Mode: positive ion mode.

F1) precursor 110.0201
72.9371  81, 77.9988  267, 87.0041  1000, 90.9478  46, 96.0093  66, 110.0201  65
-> No annotation. tR 353 s.

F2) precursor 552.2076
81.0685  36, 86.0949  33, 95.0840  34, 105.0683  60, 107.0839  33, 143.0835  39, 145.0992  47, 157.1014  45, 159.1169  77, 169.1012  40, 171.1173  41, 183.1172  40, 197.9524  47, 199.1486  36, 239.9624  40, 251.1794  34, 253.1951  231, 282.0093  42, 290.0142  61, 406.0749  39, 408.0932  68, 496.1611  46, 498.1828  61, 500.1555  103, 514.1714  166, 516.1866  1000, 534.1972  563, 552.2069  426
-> The ion is best explained as C26H34NO12+. tR 354 s.
Assigned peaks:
- 552.2069 = precursor
- 534.1972 = C26H32NO11+ loss of H2O
- 516.1866 = C26H30NO10+ loss of 2 H2O
- 500.1555 = C25H26NO10+ loss of CH8O2
- 408.0932 = C18H18NO10+ loss of C8H16O2
- 290.0142 = C9H8NO10+
- 282.0093 = C7H8NO11+
- 253.1951 = C19H25+
- 239.9624 = C4H2NO11+
- 197.9524 = C2NO10+
- 183.1172 = C14H15+
- 171.1173 = C13H15+
- 169.1012 = C13H13+
- 159.1169 = C12H15+
- 157.1014 = C12H13+

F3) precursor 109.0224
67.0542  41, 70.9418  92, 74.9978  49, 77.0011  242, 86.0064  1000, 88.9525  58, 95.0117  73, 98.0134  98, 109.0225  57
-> No confident match or formula. tR 356 s.

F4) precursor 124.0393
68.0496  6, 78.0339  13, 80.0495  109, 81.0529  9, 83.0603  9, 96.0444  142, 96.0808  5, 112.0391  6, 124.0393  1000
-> The ion is C6H6NO2+. Estimated probability 1.00. tR 365 s.
Assigned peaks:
- 124.0393 = precursor
- 96.0444 = C5H6NO+ loss of CO
- 80.0495 = C5H6N+ loss of CO2
- 78.0339 = C5H4N+ loss of CH2O2
- 68.0496 = C4H6N+ loss of C2O2

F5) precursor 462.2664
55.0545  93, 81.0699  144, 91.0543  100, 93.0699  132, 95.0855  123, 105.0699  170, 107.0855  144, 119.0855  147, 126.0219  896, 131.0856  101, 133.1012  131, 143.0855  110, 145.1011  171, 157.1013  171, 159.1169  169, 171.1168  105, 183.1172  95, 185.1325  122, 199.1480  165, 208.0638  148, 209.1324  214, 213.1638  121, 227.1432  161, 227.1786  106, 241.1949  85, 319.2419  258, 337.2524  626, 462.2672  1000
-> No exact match. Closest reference: Taurocholic acid, CC(CCC(=O)NCCS(=O)(=O)O)C1CCC2C3C(O)CC4CC(O)CCC4(C)C3CC(O)C12C ([M+H-2H2O]+ 480.2778), shifted by -18.0106 (-H2O). Ion formula C26H40NO4S+. The formula is firmer than the structure. tR 366 s.
Assigned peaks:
- 462.2672 = precursor
- 337.2524 = C24H33O+ loss of C2H7NO3S
- 319.2419 = C24H31+ loss of C2H9NO4S
- 241.1949 = C18H25+
- 227.1786 = C17H23+
- 213.1638 = C16H21+
- 209.1324 = C16H17+
- 208.0638 = C7H14NO4S+
- 199.1480 = C15H19+
- 185.1325 = C14H17+
- 183.1172 = C14H15+
- 171.1168 = C13H15+
- 159.1169 = C12H15+
- 157.1013 = C12H13+
- 145.1011 = C11H13+
- 143.0855 = C11H11+
- 133.1012 = C10H13+
- 131.0856 = C10H11+
- 126.0219 = C2H8NO3S+
- 119.0855 = C9H11+
- 107.0855 = C8H11+
- 105.0699 = C8H9+
- 95.0855 = C7H11+
- 93.0699 = C7H9+
- 91.0543 = C7H7+
- 81.0699 = C6H9+
- 55.0545 = C4H7+

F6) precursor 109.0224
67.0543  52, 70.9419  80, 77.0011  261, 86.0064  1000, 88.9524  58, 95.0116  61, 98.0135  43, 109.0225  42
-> Unknown. tR 366 s.

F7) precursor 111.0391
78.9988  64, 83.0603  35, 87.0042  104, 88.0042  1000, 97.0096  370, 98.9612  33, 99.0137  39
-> No annotation. tR 369 s.

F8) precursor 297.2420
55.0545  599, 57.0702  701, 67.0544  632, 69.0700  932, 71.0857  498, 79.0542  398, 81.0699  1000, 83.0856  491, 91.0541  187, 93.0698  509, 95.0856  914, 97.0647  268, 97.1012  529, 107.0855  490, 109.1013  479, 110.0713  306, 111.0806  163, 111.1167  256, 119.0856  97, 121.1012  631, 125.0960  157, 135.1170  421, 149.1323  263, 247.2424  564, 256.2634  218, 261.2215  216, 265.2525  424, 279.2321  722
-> The ion is C18H33O3+. Estimated probability 1.00. tR 371 s.
Assigned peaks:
- 279.2321 = C18H31O2+ loss of H2O
- 261.2215 = C18H29O+ loss of 2 H2O
- 149.1323 = C11H17+ loss of C7H16O3
- 135.1170 = C10H15+ loss of C8H18O3
- 125.0960 = C8H13O+ loss of C10H20O2
- 121.1012 = C9H13+ loss of C9H20O3
- 119.0856 = C9H11+ loss of C9H22O3
- 111.1167 = C8H15+ loss of C10H18O3
- 111.0806 = C7H11O+ loss of C11H22O2
- 109.1013 = C8H13+ loss of C10H20O3
- 107.0855 = C8H11+ loss of C10H22O3
- 97.1012 = C7H13+
- 97.0647 = C6H9O+
- 95.0856 = C7H11+
- 93.0698 = C7H9+
- 91.0541 = C7H7+
- 83.0856 = C6H11+
- 81.0699 = C6H9+
- 79.0542 = C6H7+
- 71.0857 = C5H11+
- 69.0700 = C5H9+
- 67.0544 = C5H7+
- 57.0702 = C4H9+
- 55.0545 = C4H7+

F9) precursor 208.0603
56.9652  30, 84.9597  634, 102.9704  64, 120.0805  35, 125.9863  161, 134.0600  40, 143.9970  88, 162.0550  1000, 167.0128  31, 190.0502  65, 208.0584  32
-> Likely formula C10H9NO4 ([M+H]+, ion C10H10NO4+). Estimated probability 0.95. tR 373 s.
Assigned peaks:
- 208.0584 = precursor
- 190.0502 = C10H8NO3+ loss of H2O
- 162.0550 = C9H8NO2+ loss of CH2O2
Possible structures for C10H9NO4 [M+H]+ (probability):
- 2-(6-hydroxy-2-oxo-1,3-dihydroindol-3-yl)acetic acid, O=C(O)CC1C(=O)Nc2cc(O)ccc21 (9%)
- 2-(7-hydroxy-2-oxo-1,3-dihydroindol-3-yl)acetic acid, O=C(O)CC1C(=O)Nc2c(O)cccc21 (6%)
- 2-(5-hydroxy-2-oxo-1,3-dihydroindol-3-yl)acetic acid, O=C(O)CC1C(=O)Nc2ccc(O)cc21 (in silico) (4%)
- 2-(5,6-dihydroxy-1H-indol-3-yl)acetic acid, O=C(O)Cc1c[nH]c2cc(O)c(O)cc12 (3%)
- other (78%)

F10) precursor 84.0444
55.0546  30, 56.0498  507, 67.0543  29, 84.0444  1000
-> The ion is C4H6NO+. Possibly formed in the source. Estimated probability 0.99. tR 375 s.
Assigned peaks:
- 84.0444 = precursor
- 56.0498 = C3H6N+ loss of CO

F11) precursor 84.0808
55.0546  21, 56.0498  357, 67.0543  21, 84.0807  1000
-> The ion is C5H10N+. Estimated probability 1.00. tR 375 s.
Assigned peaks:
- 84.0807 = precursor
- 67.0543 = C5H7+ loss of NH3
- 56.0498 = C3H6N+ loss of C2H4
- 55.0546 = C4H7+ loss of CH3N

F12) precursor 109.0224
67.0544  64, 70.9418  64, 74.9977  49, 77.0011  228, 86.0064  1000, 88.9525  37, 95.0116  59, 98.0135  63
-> Unknown. tR 377 s.

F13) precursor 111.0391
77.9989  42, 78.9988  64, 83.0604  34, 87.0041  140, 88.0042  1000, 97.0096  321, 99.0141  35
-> No annotation. tR 380 s.

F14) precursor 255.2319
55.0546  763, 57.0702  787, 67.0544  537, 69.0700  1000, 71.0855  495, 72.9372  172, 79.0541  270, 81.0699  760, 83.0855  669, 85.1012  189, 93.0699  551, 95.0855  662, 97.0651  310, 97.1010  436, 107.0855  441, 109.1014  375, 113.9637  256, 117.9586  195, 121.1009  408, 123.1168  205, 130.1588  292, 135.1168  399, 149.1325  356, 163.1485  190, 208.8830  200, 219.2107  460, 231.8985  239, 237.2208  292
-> [M+H]+ of FA 16:1, C16H30O2; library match, given at the level the spectrum supports. Double-bond position and branching are not determined. tR 381 s.
Assigned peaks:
- 237.2208 = C16H29O+ loss of H2O
- 135.1168 = C10H15+ loss of C6H16O2
- 123.1168 = C9H15+ loss of C7H16O2
- 121.1009 = C9H13+ loss of C7H18O2
- 109.1014 = C8H13+ loss of C8H18O2
- 107.0855 = C8H11+ loss of C8H20O2
- 97.1010 = C7H13+ loss of C9H18O2
- 97.0651 = C6H9O+ loss of C10H22O
- 95.0855 = C7H11+ loss of C9H20O2
- 93.0699 = C7H9+ loss of C9H22O2
- 85.1012 = C6H13+ loss of C10H18O2
- 83.0855 = C6H11+ loss of C10H20O2
- 81.0699 = C6H9+ loss of C10H22O2
- 79.0541 = C6H7+ loss of C10H24O2
- 71.0855 = C5H11+ loss of C11H20O2
- 69.0700 = C5H9+ loss of C11H22O2
- 67.0544 = C5H7+ loss of C11H24O2
- 57.0702 = C4H9+ loss of C12H22O2
- 55.0546 = C4H7+

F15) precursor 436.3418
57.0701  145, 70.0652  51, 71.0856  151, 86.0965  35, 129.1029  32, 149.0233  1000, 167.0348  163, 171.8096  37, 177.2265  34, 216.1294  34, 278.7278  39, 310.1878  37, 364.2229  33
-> Likely formula C26H42O4 ([M+NH4]+, ion C26H46NO4+). Likely class: Benzene and substituted derivatives. Estimated probability 0.98. tR 387 s.
Assigned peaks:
- 167.0348 = C8H7O4+
- 149.0233 = C8H5O3+
- 71.0856 = C5H11+
- 57.0701 = C4H9+

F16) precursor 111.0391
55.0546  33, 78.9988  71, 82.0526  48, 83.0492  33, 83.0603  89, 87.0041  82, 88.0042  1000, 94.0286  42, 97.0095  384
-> No annotation. tR 391 s.

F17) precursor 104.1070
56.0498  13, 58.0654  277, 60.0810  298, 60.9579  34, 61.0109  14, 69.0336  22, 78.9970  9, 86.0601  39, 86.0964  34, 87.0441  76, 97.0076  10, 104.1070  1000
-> The ion is C5H14NO+. Estimated probability 0.98. tR 394 s.
Assigned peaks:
- 104.1070 = precursor
- 86.0964 = C5H12N+ loss of H2O
- 60.0810 = C3H10N+ loss of C2H4O
- 58.0654 = C3H8N+ loss of C2H6O
- 56.0498 = C3H6N+ loss of C2H8O

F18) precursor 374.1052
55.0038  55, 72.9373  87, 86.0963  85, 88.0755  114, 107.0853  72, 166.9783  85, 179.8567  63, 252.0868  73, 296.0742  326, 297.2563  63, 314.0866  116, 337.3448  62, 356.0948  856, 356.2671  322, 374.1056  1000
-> Likely formula C13H21NO10 ([M+Na]+, ion C13H21NNaO10+). Likely class: Organooxygen compounds. Estimated probability 0.93. tR 396 s.
Assigned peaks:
- 374.1056 = precursor
- 356.0948 = C13H19NNaO9+ loss of H2O
- 314.0866 = C13H16NO8+ loss of H5NaO2
- 296.0742 = C11H15NNaO7+ loss of C2H6O3
- 252.0868 = C12H14NO5+ loss of CH7NaO5
- 107.0853 = C8H11+
- 88.0755 = C4H10NO+
- 86.0963 = C5H12N+
Possible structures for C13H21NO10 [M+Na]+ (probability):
- N-Acetyl-9-O-acetylneuraminic acid, CC(=O)NC1C(O)CC(O)(C(=O)O)OC1C(O)C(O)COC(C)=O (12%)
- CC(=O)NC1C(OC(C)=O)CC(O)(C(=O)O)OC1C(O)C(O)CO (12%)
- 7-O-Acetyl-N-acetylneuraminic acid, CC(=O)NC1C(O)CC(O)(C(=O)O)OC1C(OC(C)=O)C(O)CO (8%)
- CC(=O)N(C(C)=O)C1C(O)CC(O)(C(=O)O)OC1C(O)C(O)CO (4%)
- CC(=O)NC1C(O)CC(O)(C(=O)O)OC1C(O)C(CO)OC(C)=O (3%)
- other (61%)

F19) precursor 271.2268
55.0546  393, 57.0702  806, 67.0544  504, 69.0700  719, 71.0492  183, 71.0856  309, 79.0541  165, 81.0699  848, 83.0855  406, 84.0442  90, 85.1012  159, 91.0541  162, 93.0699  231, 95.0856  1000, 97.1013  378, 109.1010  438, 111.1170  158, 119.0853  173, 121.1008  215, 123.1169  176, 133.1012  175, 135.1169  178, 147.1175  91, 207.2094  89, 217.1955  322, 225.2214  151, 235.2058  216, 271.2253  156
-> The ion is C16H31O3+. Estimated probability 0.99. tR 397 s.
Assigned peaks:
- 271.2253 = precursor
- 235.2058 = C16H27O+ loss of 2 H2O
- 225.2214 = C15H29O+ loss of CH2O2
- 217.1955 = C16H25+ loss of 3 H2O
- 147.1175 = C11H15+ loss of C5H16O3
- 135.1169 = C10H15+ loss of C6H16O3
- 133.1012 = C10H13+ loss of C6H18O3
- 123.1169 = C9H15+ loss of C7H16O3
- 121.1008 = C9H13+ loss of C7H18O3
- 119.0853 = C9H11+ loss of C7H20O3
- 111.1170 = C8H15+ loss of C8H16O3
- 109.1010 = C8H13+ loss of C8H18O3
- 97.1013 = C7H13+ loss of C9H18O3
- 95.0856 = C7H11+ loss of C9H20O3
- 93.0699 = C7H9+ loss of C9H22O3
- 91.0541 = C7H7+ loss of C9H24O3
- 85.1012 = C6H13+ loss of C10H18O3
- 83.0855 = C6H11+ loss of C10H20O3
- 81.0699 = C6H9+ loss of C10H22O3
- 79.0541 = C6H7+ loss of C10H24O3
- 71.0856 = C5H11+
- 71.0492 = C4H7O+
- 69.0700 = C5H9+
- 67.0544 = C5H7+
- 57.0702 = C4H9+
- 55.0546 = C4H7+

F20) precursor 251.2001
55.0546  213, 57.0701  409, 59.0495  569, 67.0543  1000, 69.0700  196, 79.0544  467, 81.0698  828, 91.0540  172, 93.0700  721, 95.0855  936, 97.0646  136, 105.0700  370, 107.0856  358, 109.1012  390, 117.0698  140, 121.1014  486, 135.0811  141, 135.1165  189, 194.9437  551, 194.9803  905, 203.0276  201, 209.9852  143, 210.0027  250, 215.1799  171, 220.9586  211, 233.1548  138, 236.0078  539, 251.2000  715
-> The ion is C16H27O2+. Estimated probability 1.00. tR 398 s.
Assigned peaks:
- 251.2000 = precursor
- 215.1799 = C16H23+ loss of 2 H2O
- 135.1165 = C10H15+ loss of C6H12O2
- 135.0811 = C9H11O+ loss of C7H16O
- 121.1014 = C9H13+ loss of C7H14O2
- 117.0698 = C9H9+ loss of C7H18O2
- 109.1012 = C8H13+ loss of C8H14O2
- 107.0856 = C8H11+ loss of C8H16O2
- 105.0700 = C8H9+ loss of C8H18O2
- 97.0646 = C6H9O+ loss of C10H18O
- 95.0855 = C7H11+ loss of C9H16O2
- 93.0700 = C7H9+ loss of C9H18O2
- 91.0540 = C7H7+ loss of C9H20O2
- 81.0698 = C6H9+ loss of C10H18O2
- 79.0544 = C6H7+ loss of C10H20O2
- 69.0700 = C5H9+ loss of C11H18O2
- 67.0543 = C5H7+ loss of C11H20O2
- 59.0495 = C3H7O+ loss of C13H20O
- 57.0701 = C4H9+ loss of C12H18O2
- 55.0546 = C4H7+ loss of C12H20O2

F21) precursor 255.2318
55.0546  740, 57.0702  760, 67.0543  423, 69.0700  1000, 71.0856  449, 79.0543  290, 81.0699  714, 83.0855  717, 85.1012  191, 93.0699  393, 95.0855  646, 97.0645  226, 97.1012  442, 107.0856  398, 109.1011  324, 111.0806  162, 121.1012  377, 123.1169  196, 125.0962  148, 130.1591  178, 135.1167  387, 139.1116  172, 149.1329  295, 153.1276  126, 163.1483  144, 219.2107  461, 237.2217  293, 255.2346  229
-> The ion is C16H31O2+. Estimated probability 1.00. tR 402 s.
Assigned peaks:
- 255.2346 = precursor
- 237.2217 = C16H29O+ loss of H2O
- 219.2107 = C16H27+ loss of 2 H2O
- 153.1276 = C10H17O+ loss of C6H14O
- 139.1116 = C9H15O+ loss of C7H16O
- 135.1167 = C10H15+ loss of C6H16O2
- 125.0962 = C8H13O+ loss of C8H18O
- 123.1169 = C9H15+ loss of C7H16O2
- 121.1012 = C9H13+ loss of C7H18O2
- 111.0806 = C7H11O+ loss of C9H20O
- 109.1011 = C8H13+ loss of C8H18O2
- 107.0856 = C8H11+ loss of C8H20O2
- 97.1012 = C7H13+ loss of C9H18O2
- 97.0645 = C6H9O+ loss of C10H22O
- 95.0855 = C7H11+ loss of C9H20O2
- 93.0699 = C7H9+ loss of C9H22O2
- 85.1012 = C6H13+ loss of C10H18O2
- 83.0855 = C6H11+ loss of C10H20O2
- 81.0699 = C6H9+ loss of C10H22O2
- 79.0543 = C6H7+ loss of C10H24O2
- 71.0856 = C5H11+ loss of C11H20O2
- 69.0700 = C5H9+ loss of C11H22O2
- 67.0543 = C5H7+ loss of C11H24O2
- 57.0702 = C4H9+ loss of C12H22O2
- 55.0546 = C4H7+

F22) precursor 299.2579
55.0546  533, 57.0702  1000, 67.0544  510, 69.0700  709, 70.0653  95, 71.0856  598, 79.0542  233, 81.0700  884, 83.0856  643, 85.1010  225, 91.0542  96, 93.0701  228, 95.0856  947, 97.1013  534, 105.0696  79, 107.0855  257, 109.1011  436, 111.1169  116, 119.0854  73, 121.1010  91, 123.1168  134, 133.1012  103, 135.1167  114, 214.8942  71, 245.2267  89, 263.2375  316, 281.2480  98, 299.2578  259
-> The ion is C18H35O3+. Estimated probability 1.00. tR 403 s.
Assigned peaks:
- 299.2578 = precursor
- 281.2480 = C18H33O2+ loss of H2O
- 263.2375 = C18H31O+ loss of 2 H2O
- 245.2267 = C18H29+ loss of 3 H2O
- 135.1167 = C10H15+ loss of C8H20O3
- 133.1012 = C10H13+ loss of C8H22O3
- 123.1168 = C9H15+ loss of C9H20O3
- 121.1010 = C9H13+ loss of C9H22O3
- 119.0854 = C9H11+ loss of C9H24O3
- 111.1169 = C8H15+ loss of C10H20O3
- 109.1011 = C8H13+ loss of C10H22O3
- 107.0855 = C8H11+ loss of C10H24O3
- 105.0696 = C8H9+ loss of C10H26O3
- 97.1013 = C7H13+
- 95.0856 = C7H11+
- 93.0701 = C7H9+
- 91.0542 = C7H7+
- 85.1010 = C6H13+
- 83.0856 = C6H11+
- 81.0700 = C6H9+
- 79.0542 = C6H7+
- 71.0856 = C5H11+
- 69.0700 = C5H9+
- 67.0544 = C5H7+
- 57.0702 = C4H9+
- 55.0546 = C4H7+

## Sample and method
Sample origin: Mus musculus
Mass spectrometer: Q Exactive
Time: 89 days post infection
Treatment: uninfected control
Health: healthy
Material: cecum tissue
Method: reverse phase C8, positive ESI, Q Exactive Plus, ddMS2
Project: Mice GIMap Large-Intestine Positive
